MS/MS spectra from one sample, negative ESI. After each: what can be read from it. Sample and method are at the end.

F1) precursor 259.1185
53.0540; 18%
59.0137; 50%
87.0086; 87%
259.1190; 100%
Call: Composition C12H19O6-; not identified further. Retention 18.9 min. Collision energy 30.
Assigned peaks: 59.0137 C2H3O2-; 87.0086 C3H3O3-; 259.1190 precursor
Structure candidates for C12H20O6 [M-H]-, most likely first: 8-[(2S,4S)-2,4-dihydroxy-3-oxooxolan-2-yl]octanoic acid, O=C(O)CCCCCCCC1(O)OCC(O)C1=O (0.13); something else (0.87)

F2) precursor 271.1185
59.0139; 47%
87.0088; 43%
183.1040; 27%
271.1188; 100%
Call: Composition C13H19O6-; not identified further. Retention 18.9 min. Collision energy 30.
Assigned peaks: 59.0139 C2H3O2-; 87.0088 C3H3O3-; 271.1188 precursor

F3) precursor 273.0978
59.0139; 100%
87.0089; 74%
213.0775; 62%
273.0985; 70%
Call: Composition C12H17O7-; not identified further. Retention 18.9 min. Collision energy 30.
Assigned peaks: 59.0139 C2H3O2-; 87.0089 C3H3O3-; 213.0775 C10H13O5-; 273.0985 precursor

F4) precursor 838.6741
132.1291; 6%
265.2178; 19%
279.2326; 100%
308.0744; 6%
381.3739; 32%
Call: No confident match or formula. Retention 18.9 min. Collision energy 30.

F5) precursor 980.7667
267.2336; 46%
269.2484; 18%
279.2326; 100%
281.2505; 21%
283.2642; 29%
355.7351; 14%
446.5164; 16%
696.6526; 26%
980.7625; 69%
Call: Unknown. Retention 18.9 min. Collision energy 30.

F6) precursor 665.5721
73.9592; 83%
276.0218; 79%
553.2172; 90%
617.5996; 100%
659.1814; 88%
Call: Unknown. Retention 18.9 min. Collision energy 30.

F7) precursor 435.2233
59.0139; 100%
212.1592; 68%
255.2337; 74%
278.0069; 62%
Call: Composition C20H35O10-; not identified further. Another ion of the same compound would help confirm this. Retention 18.9 min. Collision energy 30.
Assigned peaks: 59.0139 C2H3O2-; 255.2337 C16H31O2-

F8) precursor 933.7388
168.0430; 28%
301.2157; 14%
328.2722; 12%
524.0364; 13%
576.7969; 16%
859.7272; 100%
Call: Not annotated. Retention 18.9 min. Collision energy 30.

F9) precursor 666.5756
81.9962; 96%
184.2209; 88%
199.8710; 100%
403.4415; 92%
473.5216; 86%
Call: Unassigned. Retention 18.9 min. Collision energy 30.

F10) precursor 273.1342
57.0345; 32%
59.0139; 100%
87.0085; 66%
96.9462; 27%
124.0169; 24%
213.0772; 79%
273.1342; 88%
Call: Composition C13H21O6-; not identified further. Retention 18.9 min. Collision energy 30.
Assigned peaks: 57.0345 C3H5O-; 59.0139 C2H3O2-; 87.0085 C3H3O3-; 124.0169 C6H4O3-•; 213.0772 C10H13O5-; 273.1342 precursor

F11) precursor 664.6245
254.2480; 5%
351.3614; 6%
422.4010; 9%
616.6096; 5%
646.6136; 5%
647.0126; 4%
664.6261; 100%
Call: [M-H]- of Cer 42:1;O3, C42H83NO4. Retention 18.9 min. Collision energy 30.
Assigned peaks: 254.2480 C16H32NO-; 422.4010 C27H52NO2-; 646.6136 C42H80NO3-; 664.6261 precursor

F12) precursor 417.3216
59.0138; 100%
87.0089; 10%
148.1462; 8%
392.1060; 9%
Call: Composition C23H45O6-; not identified further. Retention 18.9 min. Collision energy 30.
Assigned peaks: 59.0138 C2H3O2-; 87.0089 C3H3O3-

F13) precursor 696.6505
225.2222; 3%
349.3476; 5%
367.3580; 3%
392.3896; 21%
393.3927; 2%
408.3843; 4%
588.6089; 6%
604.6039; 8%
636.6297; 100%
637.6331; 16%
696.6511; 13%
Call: Composition C43H86NO5-; not identified further. Likely class: Sphingolipids. Retention 18.9 min. Collision energy 30.
Assigned peaks: 349.3476 C24H45O-; 392.3896 C26H50NO-; 408.3843 C26H50NO2-; 588.6089 C40H78NO-; 604.6039 C40H78NO2-; 636.6297 C41H82NO3-; 696.6511 precursor

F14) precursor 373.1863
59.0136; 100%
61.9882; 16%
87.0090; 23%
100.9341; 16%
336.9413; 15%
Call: Composition C18H29O8-; not identified further. Retention 18.9 min. Collision energy 30.
Assigned peaks: 59.0136 C2H3O2-; 87.0090 C3H3O3-

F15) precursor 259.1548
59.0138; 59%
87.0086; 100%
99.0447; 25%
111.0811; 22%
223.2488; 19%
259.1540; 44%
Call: Composition C13H23O5-; not identified further. Retention 18.9 min. Collision energy 30.
Assigned peaks: 59.0138 C2H3O2-; 87.0086 C3H3O3-; 99.0447 C5H7O2-; 111.0811 C7H11O-; 259.1540 precursor

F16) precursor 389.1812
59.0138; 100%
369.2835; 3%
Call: Composition C18H29O9-; not identified further. Retention 18.9 min. Collision energy 30.
Assigned peaks: 59.0138 C2H3O2-

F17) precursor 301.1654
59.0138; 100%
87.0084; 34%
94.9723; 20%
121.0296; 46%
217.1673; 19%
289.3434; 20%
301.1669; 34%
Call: Composition C15H25O6-; not identified further. Retention 18.9 min. Collision energy 30.
Assigned peaks: 59.0138 C2H3O2-; 87.0084 C3H3O3-; 121.0296 C7H5O2-; 301.1669 precursor

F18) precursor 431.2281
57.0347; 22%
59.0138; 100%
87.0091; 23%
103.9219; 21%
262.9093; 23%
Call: Composition C21H35O9-; not identified further. Retention 18.9 min. Collision energy 30.
Assigned peaks: 57.0347 C3H5O-; 59.0138 C2H3O2-; 87.0091 C3H3O3-

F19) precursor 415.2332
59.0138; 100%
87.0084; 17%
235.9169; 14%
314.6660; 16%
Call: Composition C21H35O8-; not identified further. Retention 18.9 min. Collision energy 30.
Assigned peaks: 59.0138 C2H3O2-; 87.0084 C3H3O3-

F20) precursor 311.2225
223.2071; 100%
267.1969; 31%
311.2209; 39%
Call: Composition C18H31O4-; not identified further. Retention 18.9 min. Collision energy 30.
Assigned peaks: 223.2071 C15H27O-; 267.1969 C16H27O3-; 311.2209 precursor

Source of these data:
Organism or sample type: Caenorhabditis elegans
Instrument: Thermo Orbitrap ID-X Tribrid
Study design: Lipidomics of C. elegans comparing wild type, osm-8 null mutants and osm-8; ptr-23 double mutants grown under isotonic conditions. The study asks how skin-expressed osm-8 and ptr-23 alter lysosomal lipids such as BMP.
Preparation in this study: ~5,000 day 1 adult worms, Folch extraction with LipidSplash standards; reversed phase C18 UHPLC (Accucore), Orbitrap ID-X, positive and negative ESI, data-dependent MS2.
Material: whole worms (day 1 adults)
Genotype: wild type
Time: day 1 adult
Medium: NGM plates with OP50, 51 mM NaCl
Method: negative mode lipidomics, C18
Title: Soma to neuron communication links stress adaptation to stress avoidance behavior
